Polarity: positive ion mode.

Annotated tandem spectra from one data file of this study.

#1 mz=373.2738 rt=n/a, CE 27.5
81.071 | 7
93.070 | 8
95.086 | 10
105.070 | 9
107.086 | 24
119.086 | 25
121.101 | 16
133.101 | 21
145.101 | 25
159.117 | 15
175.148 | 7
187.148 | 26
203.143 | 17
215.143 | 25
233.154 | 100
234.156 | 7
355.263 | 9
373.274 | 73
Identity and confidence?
Composition C24H37O3+; not identified further. Estimated probability 1.00.
Peak assignments: m/z 373.274 C24H37O3+ precursor; m/z 355.263 C24H35O2+ (loss of H2O); m/z 233.154 C15H21O2+ (loss of C9H16O); m/z 215.143 C15H19O+ (loss of C9H18O2); m/z 203.143 C14H19O+ (loss of C10H18O2); m/z 187.148 C14H19+ (loss of C10H18O3); m/z 175.148 C13H19+ (loss of C11H18O3); m/z 159.117 C12H15+; m/z 145.101 C11H13+; m/z 133.101 C10H13+; m/z 121.101 C9H13+; m/z 119.086 C9H11+; m/z 107.086 C8H11+; m/z 105.070 C8H9+; m/z 95.086 C7H11+; m/z 93.070 C7H9+; m/z 81.071 C6H9+

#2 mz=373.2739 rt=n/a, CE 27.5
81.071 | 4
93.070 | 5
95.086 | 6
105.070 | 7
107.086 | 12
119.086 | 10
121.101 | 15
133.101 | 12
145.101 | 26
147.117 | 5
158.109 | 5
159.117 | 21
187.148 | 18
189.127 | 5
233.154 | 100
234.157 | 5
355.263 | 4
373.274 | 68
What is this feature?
Composition C24H37O3+; not identified further. Estimated probability 1.00.
Peak assignments: m/z 373.274 C24H37O3+ precursor; m/z 355.263 C24H35O2+ (loss of H2O); m/z 233.154 C15H21O2+ (loss of C9H16O); m/z 189.127 C13H17O+ (loss of C11H20O2); m/z 187.148 C14H19+ (loss of C10H18O3); m/z 159.117 C12H15+; m/z 147.117 C11H15+; m/z 145.101 C11H13+; m/z 133.101 C10H13+; m/z 121.101 C9H13+; m/z 119.086 C9H11+; m/z 107.086 C8H11+; m/z 105.070 C8H9+; m/z 95.086 C7H11+; m/z 93.070 C7H9+; m/z 81.071 C6H9+

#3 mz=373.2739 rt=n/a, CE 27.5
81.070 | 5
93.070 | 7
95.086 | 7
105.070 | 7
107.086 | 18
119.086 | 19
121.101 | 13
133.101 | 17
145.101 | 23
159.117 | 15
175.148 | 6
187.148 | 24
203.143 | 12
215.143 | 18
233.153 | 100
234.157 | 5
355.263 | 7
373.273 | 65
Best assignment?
Composition C24H37O3+; not identified further. Estimated probability 1.00.
Peak assignments: m/z 373.273 C24H37O3+ precursor; m/z 355.263 C24H35O2+ (loss of H2O); m/z 233.153 C15H21O2+ (loss of C9H16O); m/z 215.143 C15H19O+ (loss of C9H18O2); m/z 203.143 C14H19O+ (loss of C10H18O2); m/z 187.148 C14H19+ (loss of C10H18O3); m/z 175.148 C13H19+ (loss of C11H18O3); m/z 159.117 C12H15+; m/z 145.101 C11H13+; m/z 133.101 C10H13+; m/z 121.101 C9H13+; m/z 119.086 C9H11+; m/z 107.086 C8H11+; m/z 105.070 C8H9+; m/z 95.086 C7H11+; m/z 93.070 C7H9+; m/z 81.070 C6H9+

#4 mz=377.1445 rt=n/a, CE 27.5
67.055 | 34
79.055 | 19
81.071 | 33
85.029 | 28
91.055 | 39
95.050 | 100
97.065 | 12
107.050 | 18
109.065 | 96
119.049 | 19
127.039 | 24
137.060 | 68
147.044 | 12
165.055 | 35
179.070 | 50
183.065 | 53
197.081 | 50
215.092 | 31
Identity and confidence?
Ion C16H25O10+, likely [M+H]+ of C16H24O10; structure open. Estimated probability 0.92.
Peak assignments: m/z 215.092 C10H15O5+ (loss of C6H10O5); m/z 197.081 C10H13O4+ (loss of C6H12O6); m/z 183.065 C9H11O4+ (loss of C7H14O6); m/z 179.070 C10H11O3+ (loss of C6H14O7); m/z 165.055 C9H9O3+; m/z 147.044 C9H7O2+; m/z 137.060 C8H9O2+; m/z 127.039 C6H7O3+; m/z 119.049 C8H7O+; m/z 109.065 C7H9O+; m/z 107.050 C7H7O+; m/z 97.065 C6H9O+; m/z 95.050 C6H7O+; m/z 91.055 C7H7+; m/z 85.029 C4H5O2+; m/z 81.071 C6H9+; m/z 79.055 C6H7+; m/z 67.055 C5H7+
Ranked candidates for C16H24O10 [M+H]+: COC(=O)C1=COC(OC2OC(CO)C(O)C(O)C2O)C(=CCO)C1C (in silico) 5%; COC1C2C=COC(OC3OC(CO)C(O)C(O)C3O)C2C2(O)COC12 4%; 6-O-methylcatalpol, COC1C2C=COC(OC3OC(CO)C(O)C(O)C3O)C2C2(CO)OC12 4%; COC(=O)C1=COC(OC2OC(CO)C(O)C(O)C2O)C2C(O)CCC12 4%; COC(=O)C1C(=O)OC2CC(C)C(OC3OC(CO)C(O)C(O)C3O)C21 3%; none of these 80%

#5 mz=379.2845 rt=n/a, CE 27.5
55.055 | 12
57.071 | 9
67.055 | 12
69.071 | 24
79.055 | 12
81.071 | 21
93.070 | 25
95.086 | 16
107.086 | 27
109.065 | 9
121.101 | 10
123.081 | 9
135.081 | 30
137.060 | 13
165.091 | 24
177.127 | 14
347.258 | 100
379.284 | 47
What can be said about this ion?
Composition C23H39O4+; not identified further. Estimated probability 0.99.
Peak assignments: m/z 379.284 C23H39O4+ precursor; m/z 347.258 C22H35O3+ (loss of CH4O); m/z 177.127 C12H17O+; m/z 165.091 C10H13O2+; m/z 137.060 C8H9O2+; m/z 135.081 C9H11O+; m/z 123.081 C8H11O+; m/z 121.101 C9H13+; m/z 109.065 C7H9O+; m/z 107.086 C8H11+; m/z 95.086 C7H11+; m/z 93.070 C7H9+; m/z 81.071 C6H9+; m/z 79.055 C6H7+; m/z 69.071 C5H9+; m/z 67.055 C5H7+; m/z 57.071 C4H9+; m/z 55.055 C4H7+

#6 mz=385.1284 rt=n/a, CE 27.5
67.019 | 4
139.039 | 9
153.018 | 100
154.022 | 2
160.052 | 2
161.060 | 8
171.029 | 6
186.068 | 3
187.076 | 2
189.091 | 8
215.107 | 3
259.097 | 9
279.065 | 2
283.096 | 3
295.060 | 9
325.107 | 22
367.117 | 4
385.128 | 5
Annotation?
Ion C21H21O7+, likely [M+H]+ of C21H20O7; structure open. Estimated probability 0.96.
Peak assignments: m/z 385.128 C21H21O7+ precursor; m/z 325.107 C19H17O5+ (loss of C2H4O2); m/z 295.060 C17H11O5+ (loss of C4H10O2); m/z 259.097 C15H15O4+ (loss of C6H6O3); m/z 189.091 C12H13O2+ (loss of C9H8O5); m/z 171.029 C7H7O5+; m/z 161.060 C10H9O2+; m/z 153.018 C7H5O4+; m/z 139.039 C7H7O3+

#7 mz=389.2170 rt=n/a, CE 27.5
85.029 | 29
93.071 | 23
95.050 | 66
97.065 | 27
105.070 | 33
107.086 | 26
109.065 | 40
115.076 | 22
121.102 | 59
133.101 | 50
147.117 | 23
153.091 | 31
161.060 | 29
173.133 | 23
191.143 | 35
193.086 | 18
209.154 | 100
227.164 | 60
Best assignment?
Ion C19H33O8+, likely [M+H]+ of C19H32O8; structure open. Estimated probability 0.93.
Peak assignments: m/z 227.164 C13H23O3+ (loss of C6H10O5); m/z 209.154 C13H21O2+ (loss of C6H12O6); m/z 193.086 C11H13O3+ (loss of C8H20O5); m/z 191.143 C13H19O+ (loss of C6H14O7); m/z 173.133 C13H17+; m/z 161.060 C10H9O2+; m/z 153.091 C9H13O2+; m/z 147.117 C11H15+; m/z 133.101 C10H13+; m/z 121.102 C9H13+; m/z 115.076 C6H11O2+; m/z 109.065 C7H9O+; m/z 107.086 C8H11+; m/z 105.070 C8H9+; m/z 97.065 C6H9O+; m/z 95.050 C6H7O+; m/z 93.071 C7H9+; m/z 85.029 C4H5O2+

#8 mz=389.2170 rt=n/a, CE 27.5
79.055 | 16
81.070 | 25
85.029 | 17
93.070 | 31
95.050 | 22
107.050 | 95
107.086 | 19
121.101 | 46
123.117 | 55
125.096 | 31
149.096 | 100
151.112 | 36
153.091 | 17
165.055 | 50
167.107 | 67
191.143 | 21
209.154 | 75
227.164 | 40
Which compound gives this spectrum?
Ion C19H33O8+, likely [M+H]+ of C19H32O8; structure open. Estimated probability 0.97.
Peak assignments: m/z 227.164 C13H23O3+ (loss of C6H10O5); m/z 209.154 C13H21O2+ (loss of C6H12O6); m/z 191.143 C13H19O+ (loss of C6H14O7); m/z 167.107 C10H15O2+; m/z 165.055 C9H9O3+; m/z 153.091 C9H13O2+; m/z 151.112 C10H15O+; m/z 149.096 C10H13O+; m/z 125.096 C8H13O+; m/z 123.117 C9H15+; m/z 121.101 C9H13+; m/z 107.086 C8H11+; m/z 107.050 C7H7O+; m/z 95.050 C6H7O+; m/z 93.070 C7H9+; m/z 85.029 C4H5O2+; m/z 81.070 C6H9+; m/z 79.055 C6H7+

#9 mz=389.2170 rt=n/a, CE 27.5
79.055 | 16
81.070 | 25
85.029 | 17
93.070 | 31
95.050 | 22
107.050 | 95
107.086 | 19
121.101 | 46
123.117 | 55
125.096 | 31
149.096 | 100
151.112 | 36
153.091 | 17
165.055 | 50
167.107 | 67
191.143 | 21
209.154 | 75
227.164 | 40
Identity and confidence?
Ion C19H33O8+, likely [M+H]+ of C19H32O8; structure open. Estimated probability 0.97.
Peak assignments: m/z 227.164 C13H23O3+ (loss of C6H10O5); m/z 209.154 C13H21O2+ (loss of C6H12O6); m/z 191.143 C13H19O+ (loss of C6H14O7); m/z 167.107 C10H15O2+; m/z 165.055 C9H9O3+; m/z 153.091 C9H13O2+; m/z 151.112 C10H15O+; m/z 149.096 C10H13O+; m/z 125.096 C8H13O+; m/z 123.117 C9H15+; m/z 121.101 C9H13+; m/z 107.086 C8H11+; m/z 107.050 C7H7O+; m/z 95.050 C6H7O+; m/z 93.070 C7H9+; m/z 85.029 C4H5O2+; m/z 81.070 C6H9+; m/z 79.055 C6H7+

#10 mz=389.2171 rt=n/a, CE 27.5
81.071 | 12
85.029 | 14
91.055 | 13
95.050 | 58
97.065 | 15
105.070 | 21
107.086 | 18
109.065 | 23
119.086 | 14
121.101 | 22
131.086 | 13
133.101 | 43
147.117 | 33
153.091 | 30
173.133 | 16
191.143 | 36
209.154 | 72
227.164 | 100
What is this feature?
Ion C19H33O8+, likely [M+H]+ of C19H32O8; structure open. Estimated probability 0.92.
Peak assignments: m/z 227.164 C13H23O3+ (loss of C6H10O5); m/z 209.154 C13H21O2+ (loss of C6H12O6); m/z 191.143 C13H19O+ (loss of C6H14O7); m/z 173.133 C13H17+; m/z 153.091 C9H13O2+; m/z 147.117 C11H15+; m/z 133.101 C10H13+; m/z 131.086 C10H11+; m/z 121.101 C9H13+; m/z 119.086 C9H11+; m/z 109.065 C7H9O+; m/z 107.086 C8H11+; m/z 105.070 C8H9+; m/z 97.065 C6H9O+; m/z 95.050 C6H7O+; m/z 91.055 C7H7+; m/z 85.029 C4H5O2+; m/z 81.071 C6H9+

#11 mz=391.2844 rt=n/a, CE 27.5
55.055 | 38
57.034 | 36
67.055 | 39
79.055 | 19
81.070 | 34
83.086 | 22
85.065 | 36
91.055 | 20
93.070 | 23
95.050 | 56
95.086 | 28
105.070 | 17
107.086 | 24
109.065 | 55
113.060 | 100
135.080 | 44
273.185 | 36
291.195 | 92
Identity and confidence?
Composition C24H39O4+; not identified further. Estimated probability 1.00.
Peak assignments: m/z 291.195 C18H27O3+ (loss of C6H12O); m/z 273.185 C18H25O2+ (loss of C6H14O2); m/z 135.080 C9H11O+; m/z 113.060 C6H9O2+; m/z 109.065 C7H9O+; m/z 107.086 C8H11+; m/z 105.070 C8H9+; m/z 95.086 C7H11+; m/z 95.050 C6H7O+; m/z 93.070 C7H9+; m/z 91.055 C7H7+; m/z 85.065 C5H9O+; m/z 83.086 C6H11+; m/z 81.070 C6H9+; m/z 79.055 C6H7+; m/z 67.055 C5H7+; m/z 57.034 C3H5O+; m/z 55.055 C4H7+

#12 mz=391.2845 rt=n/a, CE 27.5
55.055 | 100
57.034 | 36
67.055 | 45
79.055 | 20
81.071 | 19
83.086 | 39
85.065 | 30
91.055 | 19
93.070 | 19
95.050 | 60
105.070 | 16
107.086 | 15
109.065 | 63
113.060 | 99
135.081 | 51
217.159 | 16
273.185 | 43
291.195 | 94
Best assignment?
Composition C24H39O4+; not identified further. Estimated probability 1.00.
Peak assignments: m/z 291.195 C18H27O3+ (loss of C6H12O); m/z 273.185 C18H25O2+ (loss of C6H14O2); m/z 217.159 C15H21O+ (loss of C9H18O3); m/z 135.081 C9H11O+; m/z 113.060 C6H9O2+; m/z 109.065 C7H9O+; m/z 107.086 C8H11+; m/z 105.070 C8H9+; m/z 95.050 C6H7O+; m/z 93.070 C7H9+; m/z 91.055 C7H7+; m/z 85.065 C5H9O+; m/z 83.086 C6H11+; m/z 81.071 C6H9+; m/z 79.055 C6H7+; m/z 67.055 C5H7+; m/z 57.034 C3H5O+; m/z 55.055 C4H7+

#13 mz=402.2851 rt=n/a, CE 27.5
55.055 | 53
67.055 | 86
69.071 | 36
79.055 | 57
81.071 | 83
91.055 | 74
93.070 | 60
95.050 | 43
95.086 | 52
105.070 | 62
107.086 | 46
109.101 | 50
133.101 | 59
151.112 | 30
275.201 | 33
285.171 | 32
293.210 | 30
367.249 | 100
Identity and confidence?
Ion C21H40NO6+, likely [M+NH4]+ of C21H36O6; structure open. Estimated probability 0.97.
Peak assignments: m/z 367.249 C21H35O5+ (loss of H2O + NH3); m/z 285.171 C15H25O5+ (loss of C6H15NO); m/z 275.201 C18H27O2+ (loss of C3H13NO4); m/z 151.112 C10H15O+; m/z 133.101 C10H13+; m/z 109.101 C8H13+; m/z 107.086 C8H11+; m/z 105.070 C8H9+; m/z 95.086 C7H11+; m/z 95.050 C6H7O+; m/z 93.070 C7H9+; m/z 91.055 C7H7+; m/z 81.071 C6H9+; m/z 79.055 C6H7+; m/z 69.071 C5H9+; m/z 67.055 C5H7+; m/z 55.055 C4H7+

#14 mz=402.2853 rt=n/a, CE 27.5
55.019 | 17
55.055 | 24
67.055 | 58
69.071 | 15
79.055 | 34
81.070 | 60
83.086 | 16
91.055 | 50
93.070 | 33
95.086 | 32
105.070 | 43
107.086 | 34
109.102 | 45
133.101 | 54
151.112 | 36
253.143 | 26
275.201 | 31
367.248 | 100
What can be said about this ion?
Ion C21H40NO6+, likely [M+NH4]+ of C21H36O6; structure open. Estimated probability 0.99.
Peak assignments: m/z 367.248 C21H35O5+ (loss of H2O + NH3); m/z 275.201 C18H27O2+ (loss of C3H13NO4); m/z 151.112 C10H15O+; m/z 133.101 C10H13+; m/z 109.102 C8H13+; m/z 107.086 C8H11+; m/z 105.070 C8H9+; m/z 95.086 C7H11+; m/z 93.070 C7H9+; m/z 91.055 C7H7+; m/z 83.086 C6H11+; m/z 81.070 C6H9+; m/z 79.055 C6H7+; m/z 69.071 C5H9+; m/z 67.055 C5H7+; m/z 55.055 C4H7+; m/z 55.019 C3H3O+

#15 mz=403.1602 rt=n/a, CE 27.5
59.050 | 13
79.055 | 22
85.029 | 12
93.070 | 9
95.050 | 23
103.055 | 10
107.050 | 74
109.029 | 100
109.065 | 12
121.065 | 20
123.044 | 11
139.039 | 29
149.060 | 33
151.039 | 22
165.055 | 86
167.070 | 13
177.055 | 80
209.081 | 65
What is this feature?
Ion C18H27O10+, likely [M+H]+ of C18H26O10; structure open. Estimated probability 0.86.
Peak assignments: m/z 209.081 C11H13O4+ (loss of C7H14O6); m/z 177.055 C10H9O3+; m/z 167.070 C9H11O3+; m/z 165.055 C9H9O3+; m/z 151.039 C8H7O3+; m/z 149.060 C9H9O2+; m/z 139.039 C7H7O3+; m/z 123.044 C7H7O2+; m/z 121.065 C8H9O+; m/z 109.065 C7H9O+; m/z 109.029 C6H5O2+; m/z 107.050 C7H7O+; m/z 103.055 C8H7+; m/z 95.050 C6H7O+; m/z 93.070 C7H9+; m/z 85.029 C4H5O2+; m/z 79.055 C6H7+; m/z 59.050 C3H7O+

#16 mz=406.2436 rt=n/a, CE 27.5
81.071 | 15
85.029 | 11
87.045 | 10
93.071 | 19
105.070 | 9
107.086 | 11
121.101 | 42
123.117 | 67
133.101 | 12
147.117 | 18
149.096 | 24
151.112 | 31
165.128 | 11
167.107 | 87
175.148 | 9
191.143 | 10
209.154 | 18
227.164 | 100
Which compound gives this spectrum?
Ion C19H36NO8+, likely [M+NH4]+ of C19H32O8; structure open. Estimated probability 0.99.
Peak assignments: m/z 227.164 C13H23O3+ (loss of C6H13NO5); m/z 209.154 C13H21O2+ (loss of C6H15NO6); m/z 191.143 C13H19O+; m/z 175.148 C13H19+; m/z 167.107 C10H15O2+; m/z 165.128 C11H17O+; m/z 151.112 C10H15O+; m/z 149.096 C10H13O+; m/z 147.117 C11H15+; m/z 133.101 C10H13+; m/z 123.117 C9H15+; m/z 121.101 C9H13+; m/z 107.086 C8H11+; m/z 105.070 C8H9+; m/z 93.071 C7H9+; m/z 87.045 C4H7O2+; m/z 85.029 C4H5O2+; m/z 81.071 C6H9+

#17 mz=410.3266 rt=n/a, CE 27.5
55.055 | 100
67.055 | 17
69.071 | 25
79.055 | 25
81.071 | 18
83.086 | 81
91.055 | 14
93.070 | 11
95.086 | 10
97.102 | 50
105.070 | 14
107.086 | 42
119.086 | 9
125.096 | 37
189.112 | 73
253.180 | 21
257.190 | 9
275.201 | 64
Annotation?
Ion C24H44NO4+, likely [M+NH4]+ of C24H40O4; structure open. Estimated probability 0.91.
Peak assignments: m/z 253.180 C15H25O3+ (loss of C9H19NO); m/z 189.112 C9H17O4+; m/z 125.096 C8H13O+; m/z 119.086 C9H11+; m/z 107.086 C8H11+; m/z 105.070 C8H9+; m/z 97.102 C7H13+; m/z 95.086 C7H11+; m/z 93.070 C7H9+; m/z 91.055 C7H7+; m/z 83.086 C6H11+; m/z 81.071 C6H9+; m/z 79.055 C6H7+; m/z 69.071 C5H9+; m/z 67.055 C5H7+; m/z 55.055 C4H7+

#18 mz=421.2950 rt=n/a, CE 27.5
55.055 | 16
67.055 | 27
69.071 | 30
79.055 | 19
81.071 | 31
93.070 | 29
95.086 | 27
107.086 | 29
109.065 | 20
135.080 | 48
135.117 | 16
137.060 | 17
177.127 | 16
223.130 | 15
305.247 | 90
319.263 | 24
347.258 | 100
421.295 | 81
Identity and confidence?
Composition C25H41O5+; not identified further. Estimated probability 0.98.
Peak assignments: m/z 421.295 C25H41O5+ precursor; m/z 347.258 C22H35O3+ (loss of C3H6O2); m/z 319.263 C21H35O2+ (loss of C4H6O3); m/z 305.247 C20H33O2+ (loss of C5H8O3); m/z 177.127 C12H17O+; m/z 137.060 C8H9O2+; m/z 135.117 C10H15+; m/z 135.080 C9H11O+; m/z 109.065 C7H9O+; m/z 107.086 C8H11+; m/z 95.086 C7H11+; m/z 93.070 C7H9+; m/z 81.071 C6H9+; m/z 79.055 C6H7+; m/z 69.071 C5H9+; m/z 67.055 C5H7+; m/z 55.055 C4H7+

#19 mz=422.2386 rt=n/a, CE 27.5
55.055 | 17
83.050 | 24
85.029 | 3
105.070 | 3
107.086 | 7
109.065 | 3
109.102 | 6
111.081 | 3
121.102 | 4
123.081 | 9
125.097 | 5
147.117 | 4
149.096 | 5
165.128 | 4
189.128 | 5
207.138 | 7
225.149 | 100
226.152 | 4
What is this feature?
Ion C19H36NO9+, likely [M+NH4]+ of C19H32O9; structure open. Estimated probability 0.94.
Peak assignments: m/z 225.149 C13H21O3+ (loss of C6H15NO6); m/z 207.138 C13H19O2+; m/z 189.128 C13H17O+; m/z 149.096 C10H13O+; m/z 125.097 C8H13O+; m/z 123.081 C8H11O+; m/z 121.102 C9H13+; m/z 109.102 C8H13+; m/z 107.086 C8H11+; m/z 83.050 C5H7O+; m/z 55.055 C4H7+

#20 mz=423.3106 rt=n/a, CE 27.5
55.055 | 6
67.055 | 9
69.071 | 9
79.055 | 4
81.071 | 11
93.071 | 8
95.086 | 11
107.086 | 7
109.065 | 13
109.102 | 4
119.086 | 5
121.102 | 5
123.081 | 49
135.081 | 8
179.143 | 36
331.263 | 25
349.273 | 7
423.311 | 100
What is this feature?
Ion C25H43O5+, likely [M+H]+ of C25H42O5; structure open. Estimated probability 0.83.
Peak assignments: m/z 423.311 C25H43O5+ precursor; m/z 349.273 C22H37O3+ (loss of C3H6O2); m/z 331.263 C22H35O2+ (loss of C3H8O3); m/z 179.143 C12H19O+; m/z 135.081 C9H11O+; m/z 123.081 C8H11O+; m/z 121.102 C9H13+; m/z 119.086 C9H11+; m/z 109.102 C8H13+; m/z 109.065 C7H9O+; m/z 107.086 C8H11+; m/z 95.086 C7H11+; m/z 93.071 C7H9+; m/z 81.071 C6H9+; m/z 79.055 C6H7+; m/z 69.071 C5H9+; m/z 67.055 C5H7+; m/z 55.055 C4H7+
Ranked candidates for C25H42O5 [M+H]+: CCCCCc1oc(C=CCCCCCCCCC(=O)OCC(O)CO)c(C)c1C (in silico) 16%; none of these 84%

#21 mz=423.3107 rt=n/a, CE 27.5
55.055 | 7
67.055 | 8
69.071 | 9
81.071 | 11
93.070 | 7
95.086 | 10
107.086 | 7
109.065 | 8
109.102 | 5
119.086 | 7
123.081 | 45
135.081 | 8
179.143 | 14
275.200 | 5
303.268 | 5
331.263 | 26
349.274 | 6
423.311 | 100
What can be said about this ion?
Ion C25H43O5+, likely [M+H]+ of C25H42O5; structure open. Estimated probability 0.82.
Peak assignments: m/z 423.311 C25H43O5+ precursor; m/z 349.274 C22H37O3+ (loss of C3H6O2); m/z 331.263 C22H35O2+ (loss of C3H8O3); m/z 303.268 C21H35O+ (loss of C4H8O4); m/z 275.200 C18H27O2+ (loss of C7H16O3); m/z 179.143 C12H19O+; m/z 135.081 C9H11O+; m/z 123.081 C8H11O+; m/z 119.086 C9H11+; m/z 109.102 C8H13+; m/z 109.065 C7H9O+; m/z 107.086 C8H11+; m/z 95.086 C7H11+; m/z 93.070 C7H9+; m/z 81.071 C6H9+; m/z 69.071 C5H9+; m/z 67.055 C5H7+; m/z 55.055 C4H7+
Ranked candidates for C25H42O5 [M+H]+: CCCCCc1oc(C=CCCCCCCCCC(=O)OCC(O)CO)c(C)c1C (in silico) 16%; none of these 84%

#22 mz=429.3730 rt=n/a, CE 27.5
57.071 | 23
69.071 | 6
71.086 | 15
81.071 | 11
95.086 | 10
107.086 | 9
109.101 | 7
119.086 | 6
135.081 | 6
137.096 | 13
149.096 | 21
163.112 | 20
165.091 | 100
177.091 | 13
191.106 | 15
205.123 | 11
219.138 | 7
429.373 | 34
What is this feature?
Composition C29H49O2+; not identified further. Likely class: Prenol lipids. Estimated probability 0.98.
Peak assignments: m/z 429.373 C29H49O2+ precursor; m/z 219.138 C14H19O2+; m/z 205.123 C13H17O2+; m/z 191.106 C12H15O2+; m/z 177.091 C11H13O2+; m/z 165.091 C10H13O2+; m/z 163.112 C11H15O+; m/z 149.096 C10H13O+; m/z 137.096 C9H13O+; m/z 135.081 C9H11O+; m/z 119.086 C9H11+; m/z 109.101 C8H13+; m/z 107.086 C8H11+; m/z 95.086 C7H11+; m/z 81.071 C6H9+; m/z 71.086 C5H11+; m/z 69.071 C5H9+; m/z 57.071 C4H9+
Ranked candidates for C29H48O2 [M+H]+: Cc1c(C)c2c(c(C)c1O)CCC(C)(C=CCC(C)CCCC(C)CCCC(C)C)O2 26%; none of these 74%

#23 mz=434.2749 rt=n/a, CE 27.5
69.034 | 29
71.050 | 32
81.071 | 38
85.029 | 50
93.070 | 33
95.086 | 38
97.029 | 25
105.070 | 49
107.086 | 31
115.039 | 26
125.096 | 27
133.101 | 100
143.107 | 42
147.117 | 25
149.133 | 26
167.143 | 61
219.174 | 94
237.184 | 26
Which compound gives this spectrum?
Ion C21H40NO8+, likely [M+NH4]+ of C21H36O8; structure open. Estimated probability 0.97.
Peak assignments: m/z 219.174 C15H23O+; m/z 167.143 C11H19O+; m/z 149.133 C11H17+; m/z 147.117 C11H15+; m/z 143.107 C8H15O2+; m/z 133.101 C10H13+; m/z 125.096 C8H13O+; m/z 115.039 C5H7O3+; m/z 107.086 C8H11+; m/z 105.070 C8H9+; m/z 97.029 C5H5O2+; m/z 95.086 C7H11+; m/z 93.070 C7H9+; m/z 85.029 C4H5O2+; m/z 81.071 C6H9+; m/z 71.050 C4H7O+; m/z 69.034 C4H5O+

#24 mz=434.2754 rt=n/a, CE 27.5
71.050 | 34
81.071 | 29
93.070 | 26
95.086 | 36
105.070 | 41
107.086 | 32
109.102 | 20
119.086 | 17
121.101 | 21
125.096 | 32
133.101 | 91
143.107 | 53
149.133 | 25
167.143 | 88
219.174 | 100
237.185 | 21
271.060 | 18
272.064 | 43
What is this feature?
Ion C21H40NO8+, likely [M+NH4]+ of C21H36O8; structure open. Estimated probability 0.98.
Peak assignments: m/z 237.185 C15H25O2+ (loss of C6H15NO6); m/z 219.174 C15H23O+; m/z 167.143 C11H19O+; m/z 149.133 C11H17+; m/z 143.107 C8H15O2+; m/z 133.101 C10H13+; m/z 125.096 C8H13O+; m/z 121.101 C9H13+; m/z 119.086 C9H11+; m/z 109.102 C8H13+; m/z 107.086 C8H11+; m/z 105.070 C8H9+; m/z 95.086 C7H11+; m/z 93.070 C7H9+; m/z 81.071 C6H9+; m/z 71.050 C4H7O+

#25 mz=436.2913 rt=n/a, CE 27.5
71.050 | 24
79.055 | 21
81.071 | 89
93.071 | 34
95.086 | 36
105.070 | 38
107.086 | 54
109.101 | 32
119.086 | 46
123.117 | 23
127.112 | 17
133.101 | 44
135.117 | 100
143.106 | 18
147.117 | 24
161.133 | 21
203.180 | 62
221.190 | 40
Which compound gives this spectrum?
Ion C21H42NO8+, likely [M+NH4]+ of C21H38O8; structure open. Estimated probability 0.98.
Peak assignments: m/z 221.190 C15H25O+; m/z 203.180 C15H23+; m/z 161.133 C12H17+; m/z 147.117 C11H15+; m/z 143.106 C8H15O2+; m/z 135.117 C10H15+; m/z 133.101 C10H13+; m/z 127.112 C8H15O+; m/z 123.117 C9H15+; m/z 119.086 C9H11+; m/z 109.101 C8H13+; m/z 107.086 C8H11+; m/z 105.070 C8H9+; m/z 95.086 C7H11+; m/z 93.071 C7H9+; m/z 81.071 C6H9+; m/z 79.055 C6H7+; m/z 71.050 C4H7O+

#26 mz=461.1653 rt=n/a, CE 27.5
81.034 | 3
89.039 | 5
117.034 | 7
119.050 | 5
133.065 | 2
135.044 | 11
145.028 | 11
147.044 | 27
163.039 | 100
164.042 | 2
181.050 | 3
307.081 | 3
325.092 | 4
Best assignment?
Ion C20H29O12+, likely [M+H]+ of C20H28O12; structure open. Likely class: Fatty Acyls. Estimated probability 0.98.
Peak assignments: m/z 325.092 C15H17O8+ (loss of C5H12O4); m/z 163.039 C9H7O3+; m/z 147.044 C9H7O2+; m/z 145.028 C9H5O2+; m/z 135.044 C8H7O2+; m/z 119.050 C8H7O+; m/z 117.034 C8H5O+; m/z 89.039 C7H5+
Ranked candidates for C20H28O12 [M+H]+: CC(O)(CO)C(O)COC1OC(COC(=O)C=Cc2ccc(O)c(O)c2)C(O)C(O)C1O 11%; CC(O)(COC1OC(COC(=O)C=Cc2ccc(O)c(O)c2)C(O)C(O)C1O)C(O)CO (in silico) 4%; none of these 85%

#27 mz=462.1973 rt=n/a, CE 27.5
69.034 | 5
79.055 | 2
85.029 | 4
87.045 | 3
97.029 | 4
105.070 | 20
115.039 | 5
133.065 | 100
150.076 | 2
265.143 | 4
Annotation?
Ion C20H32NO11+, likely [M+NH4]+ of C20H28O11; structure open. Likely class: Fatty Acyls. Estimated probability 1.00.
Peak assignments: m/z 133.065 C9H9O+; m/z 115.039 C5H7O3+; m/z 105.070 C8H9+; m/z 69.034 C4H5O+
Ranked candidates for C20H28O11 [M+NH4]+: Oc1ccc(C=CCOC2OC(COC3OCC(O)C(O)C3O)C(O)C(O)C2O)cc1 13%; OCC1(O)COC(OCC2OC(OCC=Cc3ccc(O)cc3)C(O)C(O)C2O)C1O (in silico) 3%; none of these 84%

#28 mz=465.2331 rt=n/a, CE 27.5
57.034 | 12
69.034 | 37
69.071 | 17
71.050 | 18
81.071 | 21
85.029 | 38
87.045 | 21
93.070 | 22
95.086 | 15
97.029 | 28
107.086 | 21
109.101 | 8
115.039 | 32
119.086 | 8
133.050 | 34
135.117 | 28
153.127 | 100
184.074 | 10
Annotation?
Composition C21H37O11+; not identified further. Estimated probability 1.00.
Peak assignments: m/z 184.074 C9H12O4+•; m/z 153.127 C10H17O+; m/z 135.117 C10H15+; m/z 133.050 C5H9O4+; m/z 119.086 C9H11+; m/z 115.039 C5H7O3+; m/z 109.101 C8H13+; m/z 107.086 C8H11+; m/z 97.029 C5H5O2+; m/z 95.086 C7H11+; m/z 93.070 C7H9+; m/z 87.045 C4H7O2+; m/z 85.029 C4H5O2+; m/z 81.071 C6H9+; m/z 71.050 C4H7O+; m/z 69.071 C5H9+; m/z 69.034 C4H5O+; m/z 57.034 C3H5O+

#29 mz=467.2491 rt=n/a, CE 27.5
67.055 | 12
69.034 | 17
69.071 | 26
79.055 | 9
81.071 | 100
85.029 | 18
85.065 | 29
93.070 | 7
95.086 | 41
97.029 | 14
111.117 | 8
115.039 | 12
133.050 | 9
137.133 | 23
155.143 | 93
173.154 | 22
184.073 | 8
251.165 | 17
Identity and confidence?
Composition C21H39O11+; not identified further. Estimated probability 1.00.
Peak assignments: m/z 251.165 C15H23O3+; m/z 173.154 C10H21O2+; m/z 155.143 C10H19O+; m/z 137.133 C10H17+; m/z 133.050 C5H9O4+; m/z 115.039 C5H7O3+; m/z 111.117 C8H15+; m/z 97.029 C5H5O2+; m/z 95.086 C7H11+; m/z 93.070 C7H9+; m/z 85.065 C5H9O+; m/z 85.029 C4H5O2+; m/z 81.071 C6H9+; m/z 79.055 C6H7+; m/z 69.071 C5H9+; m/z 69.034 C4H5O+; m/z 67.055 C5H7+
